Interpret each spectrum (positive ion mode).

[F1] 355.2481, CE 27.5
Main peaks (>20%): m/z 323.221; 291.195 [C18H27O3+ (C2H8O2 lost)]; 201.149 [C11H21O3+ (C9H14O2 lost)]; 139.075 [C8H11O2+]; 137.096 [C9H13O+]; 133.101 [C10H13+]; 119.086 [C9H11+]; 109.102 [C8H13+]; 95.086 [C7H11+]; 93.070 [C7H9+]; 91.055 [C7H7+]; 81.071 [C6H9+]; 79.055 [C6H7+]; 67.055 [C5H7+]
Interpretation: The ion is C20H35O5+.

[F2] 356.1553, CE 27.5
Main peaks (>20%): m/z 231.050; 145.050 [C6H9O4+]; 127.039 [C6H7O3+]; 109.029 [C6H5O2+]; 105.019 [C3H5O4+]; 97.065 [C6H9O+]; 97.029 [C5H5O2+]; 87.008 [C3H3O3+]; 85.029 [C4H5O2+]; 69.034 [C4H5O+]
Other peaks (<20%): m/z 159.029 [C6H7O5+ (C7H19NO5 lost)]; 99.045 [C5H7O2+]; 81.034 [C5H5O+]; 73.066 [C4H9O+]
Interpretation: Ion C13H26NO10+, likely [M+NH4]+ of C13H22O10; structure open.

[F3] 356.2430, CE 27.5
Main peaks (>20%): m/z 333.172; 289.180 [C18H25O3+ (CH9NO2 lost)]; 151.112 [C10H15O+]; 133.101 [C10H13+]; 109.101 [C8H13+]; 107.086 [C8H11+]; 105.070 [C8H9+]; 97.065 [C6H9O+]; 93.070 [C7H9+]; 91.055 [C7H7+]; 83.050 [C5H7O+]; 81.070 [C6H9+]; 79.055 [C6H7+]; 67.055 [C5H7+]
Interpretation: Ion C19H34NO5+, likely [M+NH4]+ of C19H30O5; structure open.

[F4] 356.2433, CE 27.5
Main peaks (>20%): m/z 321.206 [C19H29O4+ (H2O + NH3 lost)]; 289.180 [C18H25O3+ (CH9NO2 lost)]; 241.144 [C13H21O4+ (C6H13NO lost)]; 227.128 [C12H19O4+ (C7H15NO lost)]; 209.117 [C12H17O3+ (C7H17NO2 lost)]; 191.107 [C12H15O2+ (C7H19NO3 lost)]; 163.112 [C11H15O+ (C8H19NO4 lost)]; 111.044 [C6H7O2+]; 93.071 [C7H9+]; 83.086 [C6H11+]; 81.071 [C6H9+]; 79.055 [C6H7+]; 67.055 [C5H7+]; 55.055 [C4H7+]
Interpretation: Ion C19H34NO5+, likely [M+NH4]+ of C19H30O5; structure open.

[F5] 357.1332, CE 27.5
Main peaks (>20%): m/z 339.123 [C20H19O5+ (H2O lost)]; 297.112; 203.071 [C12H11O3+ (C8H10O3 lost)]; 151.039 [C8H7O3+]; 137.060 [C8H9O2+]
Other peaks (<20%): m/z 327.122; 321.111; 311.127; 307.096 [C19H15O4+ (CH6O2 lost)]; 279.102 [C18H15O3+ (C2H6O3 lost)]; 277.086 [C18H13O3+ (C2H8O3 lost)]; 233.080; 175.075 [C11H11O2+ (C9H10O4 lost)]; 165.055 [C9H9O3+ (C11H12O3 lost)]
Interpretation: The ion is C20H21O6+.
Chance of each structure: 0.27 Pluviatilol, COc1cc(C2OCC3C(c4ccc5c(c4)OCO5)OCC23)ccc1O as [M+H]+; 0.23 6-hydroxypinoresinol, COc1cc(C2OCC3C2COC3(O)c2ccc(O)c(OC)c2)ccc1O as [M+H-H2O]+; 0.09 4alpha-hydroxypinoresinol, COc1cc(C2OC(O)C3C(c4ccc(O)c(OC)c4)OCC23)ccc1O as [M+H-H2O]+; 0.04 COc1cc(C2OCC3C2=COC3c2ccc(O)c(OC)c2)ccc1O as [M+H]+ (in silico); 0.37 not listed

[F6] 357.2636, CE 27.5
Main peaks (>20%): m/z 321.243 [C20H33O3+ (2 H2O lost)]; 151.039 [C8H7O3+]; 143.107 [C8H15O2+]; 97.102 [C7H13+]; 95.086 [C7H11+]; 81.071 [C6H9+]; 69.071 [C5H9+]; 55.055 [C4H7+]
Other peaks (<20%): m/z 339.254 [C20H35O4+ (H2O lost)]; 125.096 [C8H13O+]; 123.117 [C9H15+]; 121.101 [C9H13+]; 109.102 [C8H13+]; 67.055 [C5H7+]
Interpretation: The ion is C20H37O5+.

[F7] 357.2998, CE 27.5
Main peaks (>20%): m/z 339.289 [C21H39O3+ (H2O lost)]; 265.253 [C18H33O+ (C3H8O3 lost)]; 247.242 [C18H31+ (C3H10O4 lost)]; 135.117 [C10H15+]; 121.102 [C9H13+]; 109.102 [C8H13+]; 95.086 [C7H11+]; 93.070 [C7H9+]; 83.086 [C6H11+]; 81.071 [C6H9+]; 79.055 [C6H7+]; 69.071 [C5H9+]; 67.055 [C5H7+]; 55.055 [C4H7+]
Interpretation: C21H40O4, seen as [M+H]+: MG 18:1. Belongs to monoacylglycerol.

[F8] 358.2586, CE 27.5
Main peaks (>20%): m/z 97.065 [C6H9O+]; 81.070 [C6H9+]; 79.055 [C6H7+]; 69.071 [C5H9+]; 67.055 [C5H7+]
Other peaks (<20%): m/z 133.101 [C10H13+]; 115.076 [C6H11O2+]; 107.086 [C8H11+]; 105.070 [C8H9+]; 95.086 [C7H11+]; 95.050 [C6H7O+]; 93.070 [C7H9+]; 91.055 [C7H7+]; 81.034 [C5H5O+]
Interpretation: Ion C19H36NO5+, likely [M+NH4]+ of C19H32O5; structure open.

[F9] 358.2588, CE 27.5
Main peaks (>20%): m/z 115.076 [C6H11O2+]; 109.065 [C7H9O+]; 105.070 [C8H9+]; 97.065 [C6H9O+]; 95.086 [C7H11+]; 95.050 [C6H7O+]; 93.070 [C7H9+]; 91.055 [C7H7+]; 81.071 [C6H9+]; 81.034 [C5H5O+]; 79.055 [C6H7+]; 71.050 [C4H7O+]; 69.071 [C5H9+]; 67.055 [C5H7+]
Interpretation: Ion C19H36NO5+, likely [M+NH4]+ of C19H32O5; structure open.

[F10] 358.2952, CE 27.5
Main peaks (>20%): m/z 277.216 [C18H29O2+ (C2H11NO2 lost)]; 177.128 [C12H17O+ (C8H23NO3 lost)]; 159.117 [C12H15+ (C8H25NO4 lost)]; 107.086 [C8H11+]; 99.081 [C6H11O+]; 95.086 [C7H11+]; 93.071 [C7H9+]; 91.055 [C7H7+]; 81.071 [C6H9+]; 79.055 [C6H7+]; 71.086 [C5H11+]; 71.050 [C4H7O+]; 67.055 [C5H7+]; 55.055 [C4H7+]
Interpretation: The ion is C20H40NO4+.

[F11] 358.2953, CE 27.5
Main peaks (>20%): m/z 277.217 [C18H29O2+ (C2H11NO2 lost)]; 241.180 [C14H25O3+ (C6H15NO lost)]; 177.128 [C12H17O+ (C8H23NO3 lost)]; 159.117 [C12H15+ (C8H25NO4 lost)]; 135.117 [C10H15+]; 95.086 [C7H11+]; 93.070 [C7H9+]; 88.076 [C4H10NO+]; 81.071 [C6H9+]; 79.055 [C6H7+]; 71.050 [C4H7O+]; 70.066 [C4H8N+]; 67.055 [C5H7+]; 55.055 [C4H7+]
Interpretation: The ion is C20H40NO4+.

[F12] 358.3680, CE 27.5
Main peaks (>20%): m/z 358.368 [C22H48NO2+ (precursor)]
Other peaks (<20%): m/z 340.357 [C22H46NO+ (H2O lost)]; 314.342 [C20H44NO+ (C2H4O lost)]; 137.059; 106.087; 102.092; 88.076; 85.102 [C6H13+]; 71.086 [C5H11+]; 70.066; 69.912; 57.071 [C4H9+]
Interpretation: The ion is C22H48NO2+.

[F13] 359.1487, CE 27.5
Main peaks (>20%): m/z 151.039 [C8H7O3+]
Other peaks (<20%): m/z 311.128 [C19H19O4+ (CH4O2 lost)]; 235.097 [C13H15O4+ (C7H8O2 lost)]; 217.086 [C13H13O3+ (C7H10O3 lost)]; 205.086 [C12H13O3+ (C8H10O3 lost)]; 153.055 [C8H9O3+]; 151.075 [C9H11O2+]; 137.060 [C8H9O2+]
Interpretation: Ion C20H23O6+, likely [M+H]+ of C20H22O6; structure open.
Chance of each structure for C20H22O6 [M+H]+: 0.21 COc1cc(C(=O)C(C)C(C)C(=O)c2ccc(O)c(OC)c2)ccc1O; 0.14 COc1cc(C(=O)C2COC(c3ccc(O)c(OC)c3)C2C)ccc1O; 0.65 not listed

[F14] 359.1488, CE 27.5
Main peaks (>20%): m/z 235.097 [C13H15O4+ (C7H8O2 lost)]; 151.039 [C8H7O3+]
Other peaks (<20%): m/z 359.148 [C20H23O6+ (precursor)]; 137.060 [C8H9O2+]
Interpretation: Ion C20H23O6+, likely [M+H]+ of C20H22O6; structure open.
Chance of each structure for C20H22O6 [M+H]+: 0.21 COc1cc(C(=O)C(C)C(C)C(=O)c2ccc(O)c(OC)c2)ccc1O; 0.14 COc1cc(C(=O)C2COC(c3ccc(O)c(OC)c3)C2C)ccc1O; 0.65 not listed

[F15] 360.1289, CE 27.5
Main peaks (>20%): m/z 181.050 [C9H9O4+ (C6H13NO5 lost)]; 163.039 [C9H7O3+ (C6H15NO6 lost)]; 145.050 [C6H9O4+]; 139.039 [C7H7O3+]; 135.044 [C8H7O2+]; 127.039 [C6H7O3+]; 97.029 [C5H5O2+]; 85.029 [C4H5O2+]; 69.034 [C4H5O+]
Other peaks (<20%): m/z 137.060 [C8H9O2+]; 111.045 [C6H7O2+]; 98.976; 86.097; 70.066
Interpretation: Level 4: C15H22NO9+.

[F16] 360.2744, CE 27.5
Main peaks (>20%): m/z 275.201 [C18H27O2+ (CH11NO3 lost)]; 203.128 [C10H19O4+ (C9H19NO lost)]; 187.133 [C10H19O3+ (C9H19NO2 lost)]; 173.117 [C9H17O3+ (C10H21NO2 lost)]; 155.107 [C9H15O2+]; 125.096 [C8H13O+]; 109.102 [C8H13+]; 107.086 [C8H11+]; 95.086 [C7H11+]; 81.071 [C6H9+]; 79.055 [C6H7+]; 69.071 [C5H9+]; 67.055 [C5H7+]; 55.055 [C4H7+]
Interpretation: Ion C19H38NO5+, likely [M+NH4]+ of C19H34O5; structure open.

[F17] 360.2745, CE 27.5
Main peaks (>20%): m/z 275.201 [C18H27O2+ (CH11NO3 lost)]; 227.164 [C13H23O3+ (C6H15NO2 lost)]; 173.118 [C9H17O3+ (C10H21NO2 lost)]; 121.101 [C9H13+]; 109.102 [C8H13+]; 107.086 [C8H11+]; 95.086 [C7H11+]; 93.070 [C7H9+]; 91.055 [C7H7+]; 81.071 [C6H9+]; 79.055 [C6H7+]; 71.050 [C4H7O+]; 67.055 [C5H7+]; 55.055 [C4H7+]
Interpretation: Ion C19H38NO5+, likely [M+NH4]+ of C19H34O5; structure open. Likely class: Fatty Acyls.

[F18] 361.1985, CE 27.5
Main peaks (>20%): m/z 361.199 [C19H30NaO5+ (precursor)]
Other peaks (<20%): m/z 341.345; 291.158 [C15H24NaO4+ (C4H6O lost)]; 290.149; 289.142 [C15H22NaO4+ (C4H8O lost)]; 217.119; 147.042 [C7H8NaO2+]; 133.026 [C6H6NaO2+]; 119.011 [C5H4NaO2+]; 109.102 [C8H13+]; 70.910; 69.896; 67.055 [C5H7+]
Interpretation: Ion C19H30NaO5+, likely [M+Na]+ of C19H30O5; structure open. Likely class: Fatty Acyls.
Chance of each structure for C19H30O5 [M+Na]+: 0.30 idebenone, COC1=C(OC)C(=O)C(CCCCCCCCCCO)=C(C)C1=O; 0.70 not listed

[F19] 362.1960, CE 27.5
Main peaks (>20%): m/z 362.196 [C20H28NO5+ (precursor)]; 344.186 [C20H26NO4+ (H2O lost)]; 302.175; 300.159; 272.128; 177.091 [C11H13O2+ (C9H15NO3 lost)]; 159.081 [C11H11O+]; 131.086 [C10H11+]; 97.065 [C6H9O+]
Other peaks (<20%): m/z 316.191 [C19H26NO3+ (CH2O2 lost)]; 273.147; 173.096 [C12H13O+ (C8H15NO4 lost)]; 79.055 [C6H7+]; 69.071 [C5H9+]
Interpretation: The ion is C20H28NO5+.

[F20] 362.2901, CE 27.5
Main peaks (>20%): m/z 309.242; 300.290 [C18H38NO2+ (CH2O3 lost)]; 277.216 [C18H29O2+ (CH11NO3 lost)]; 203.128 [C10H19O4+ (C9H21NO lost)]; 187.133 [C10H19O3+ (C9H21NO2 lost)]; 173.117 [C9H17O3+ (C10H23NO2 lost)]; 155.107 [C9H15O2+]; 125.096 [C8H13O+]; 109.102 [C8H13+]; 97.102 [C7H13+]; 95.086 [C7H11+]; 81.071 [C6H9+]; 67.055 [C5H7+]; 55.055 [C4H7+]
Interpretation: The ion is C19H40NO5+. Likely class: Fatty Acyls.

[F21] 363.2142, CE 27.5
Main peaks (>20%): m/z 363.214 [C19H32NaO5+ (precursor)]
Other peaks (<20%): m/z 359.397; 249.146; 235.131 [C12H20NaO3+ (C7H12O2 lost)]; 137.057 [C6H10NaO2+]; 97.066 [C6H9O+]; 81.071 [C6H9+]; 67.055 [C5H7+]; 56.966
Interpretation: Ion C19H32NaO5+, likely [M+Na]+ of C19H32O5; structure open.

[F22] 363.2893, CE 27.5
Main peaks (>20%): m/z 363.289 [C23H39O3+ (precursor)]; 123.081 [C8H11O+]
Other peaks (<20%): m/z 179.143 [C12H19O+ (C11H20O2 lost)]; 121.102 [C9H13+]; 109.065 [C7H9O+]; 107.086 [C8H11+]; 105.070 [C8H9+]; 95.086 [C7H11+]; 93.071 [C7H9+]; 81.071 [C6H9+]; 79.055 [C6H7+]; 69.071 [C5H9+]; 67.055 [C5H7+]; 55.055 [C4H7+]
Interpretation: Ion C23H39O3+, likely [M+H]+ of C23H38O3; structure open.
Chance of each structure for C23H38O3 [M+H]+: 0.29 methyl 11-(3,4-dimethyl-5-pentylfuran-2-yl)undec-10-enoate, CCCCCc1oc(C=CCCCCCCCCC(=O)OC)c(C)c1C; 0.71 not listed

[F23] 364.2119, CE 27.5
Main peaks (>20%): m/z 364.212 [C20H30NO5+ (precursor)]; 346.201 [C20H28NO4+ (H2O lost)]; 302.175 [C18H24NO3+ (C2H6O2 lost)]; 205.110 [C12H15NO2+•]; 176.107 [C11H14NO+ (C9H16O4 lost)]
Other peaks (<20%): m/z 347.185; 204.102 [C12H14NO2+ (C8H16O3 lost)]; 177.115; 176.071 [C10H10NO2+ (C10H20O3 lost)]; 137.060 [C8H9O2+]
Interpretation: Ion formula probably C20H30NO5+.

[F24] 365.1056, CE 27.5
Main peaks (>20%): m/z 365.106 [C12H22NaO11+ (precursor)]; 245.051 [C6H13O10+ (C6H9NaO lost)]; 203.053 [C6H12NaO6+ (C6H10O5 lost)]
Other peaks (<20%): m/z 197.030 [C5H9O8+ (C7H13NaO3 lost)]; 185.043 [C6H10NaO5+ (C6H12O6 lost)]; 185.029 [C4H9O8+ (C8H13NaO3 lost)]; 173.030 [C3H9O8+ (C9H13NaO3 lost)]; 161.030; 155.019 [C3H7O7+]; 143.019 [C2H7O7+]; 131.019; 119.019; 101.009; 98.976
Interpretation: The ion is C12H22NaO11+.

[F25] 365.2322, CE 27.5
Main peaks (>20%): m/z 365.232 [C21H33O5+ (precursor)]; 291.195 [C18H27O3+ (C3H6O2 lost)]; 273.185 [C18H25O2+ (C3H8O3 lost)]; 223.133 [C13H19O3+ (C8H14O2 lost)]; 107.086 [C8H11+]; 105.070 [C8H9+]; 95.086 [C7H11+]; 93.071 [C7H9+]; 91.055 [C7H7+]; 81.071 [C6H9+]; 79.055 [C6H7+]; 69.071 [C5H9+]; 67.055 [C5H7+]; 55.055 [C4H7+]
Interpretation: The ion is C21H33O5+.

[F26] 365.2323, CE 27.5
Main peaks (>20%): m/z 305.211; 273.185 [C18H25O2+ (C3H8O3 lost)]; 145.101 [C11H13+]; 135.081 [C9H11O+]; 109.065 [C7H9O+]; 107.086 [C8H11+]; 105.070 [C8H9+]; 95.086 [C7H11+]; 95.050 [C6H7O+]; 93.070 [C7H9+]; 91.055 [C7H7+]; 81.071 [C6H9+]; 79.055 [C6H7+]; 67.055 [C5H7+]
Interpretation: The ion is C21H33O5+.

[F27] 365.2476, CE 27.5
Main peaks (>20%): m/z 365.248 [C25H33O2+ (precursor)]; 347.237 [C25H31O+ (H2O lost)]; 185.133 [C14H17+ (C11H16O2 lost)]; 159.117 [C12H15+]; 157.101 [C12H13+]; 145.101 [C11H13+]; 143.086 [C11H11+]; 119.086 [C9H11+]; 107.086 [C8H11+]; 105.070 [C8H9+]; 95.086 [C7H11+]; 95.050 [C6H7O+]; 93.070 [C7H9+]
Other peaks (<20%): m/z 91.055 [C7H7+]
Interpretation: The ion is C25H33O2+.

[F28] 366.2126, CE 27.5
Main peaks (>20%): m/z 204.160 [C10H22NO3+ (C6H10O5 lost)]; 158.154 [C9H20NO+]
Other peaks (<20%): m/z 159.102 [C8H15O3+]; 140.143 [C9H18N+]; 123.117 [C9H15+]; 98.976; 97.029 [C5H5O2+]; 85.029 [C4H5O2+]; 81.071 [C6H9+]; 69.034 [C4H5O+]; 67.055 [C5H7+]; 56.050 [C3H6N+]
Interpretation: The ion is C16H32NO8+. Likely class: Fatty Acyls.

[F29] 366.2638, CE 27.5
Main peaks (>20%): m/z 366.263 [C21H36NO4+ (precursor)]; 348.253 [C21H34NO3+ (H2O lost)]; 306.243 [C19H32NO2+ (C2H4O2 lost)]; 119.086 [C9H11+]; 107.086 [C8H11+]; 105.070 [C8H9+]; 95.086 [C7H11+]; 93.070 [C7H9+]; 91.055 [C7H7+]; 81.071 [C6H9+]; 79.055 [C6H7+]; 74.024 [C2H4NO2+]; 67.055 [C5H7+]; 55.055 [C4H7+]
Interpretation: The ion is C21H36NO4+.

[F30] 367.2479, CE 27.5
Main peaks (>20%): m/z 349.238 [C21H33O4+ (H2O lost)]; 275.201 [C18H27O2+ (C3H8O3 lost)]; 149.096 [C10H13O+]; 145.101 [C11H13+]; 107.086 [C8H11+]; 105.070 [C8H9+]; 97.065 [C6H9O+]; 95.086 [C7H11+]; 93.070 [C7H9+]; 91.055 [C7H7+]; 81.071 [C6H9+]; 79.055 [C6H7+]; 67.055 [C5H7+]; 55.019 [C3H3O+]
Interpretation: The ion is C21H35O5+.

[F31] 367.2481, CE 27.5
Main peaks (>20%): m/z 367.248 [C21H35O5+ (precursor)]; 293.211 [C18H29O3+ (C3H6O2 lost)]; 71.086 [C5H11+]; 69.071 [C5H9+]; 67.055 [C5H7+]; 55.055 [C4H7+]
Other peaks (<20%): m/z 107.086 [C8H11+]; 99.081 [C6H11O+]; 97.102 [C7H13+]; 93.070 [C7H9+]; 91.055 [C7H7+]; 83.086 [C6H11+]; 81.071 [C6H9+]; 79.055 [C6H7+]
Interpretation: The ion is C21H35O5+.

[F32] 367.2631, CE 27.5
Main peaks (>20%): m/z 161.096 [C11H13O+]; 159.117 [C12H15+]; 157.101 [C12H13+]; 145.101 [C11H13+]; 133.101 [C10H13+]; 131.086 [C10H11+]; 121.101 [C9H13+]; 119.086 [C9H11+]; 107.086 [C8H11+]; 105.070 [C8H9+]; 95.086 [C7H11+]; 93.070 [C7H9+]; 91.055 [C7H7+]; 81.071 [C6H9+]
Interpretation: The ion is C25H35O2+. Likely class: Prenol lipids.

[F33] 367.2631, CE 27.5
Main peaks (>20%): m/z 161.096 [C11H13O+]; 159.117 [C12H15+]; 157.101 [C12H13+]; 145.101 [C11H13+]; 133.101 [C10H13+]; 131.086 [C10H11+]; 121.101 [C9H13+]; 119.086 [C9H11+]; 107.086 [C8H11+]; 105.070 [C8H9+]; 95.086 [C7H11+]; 93.070 [C7H9+]; 91.055 [C7H7+]; 81.071 [C6H9+]
Interpretation: The ion is C25H35O2+. Likely class: Prenol lipids.

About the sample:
Species named by the depositors: Boehmeria nivea
Mass spectrometer: Q Exactive
Title: Reference metabolome of Boehmeria nivea, several tissues, redundant spectra removed
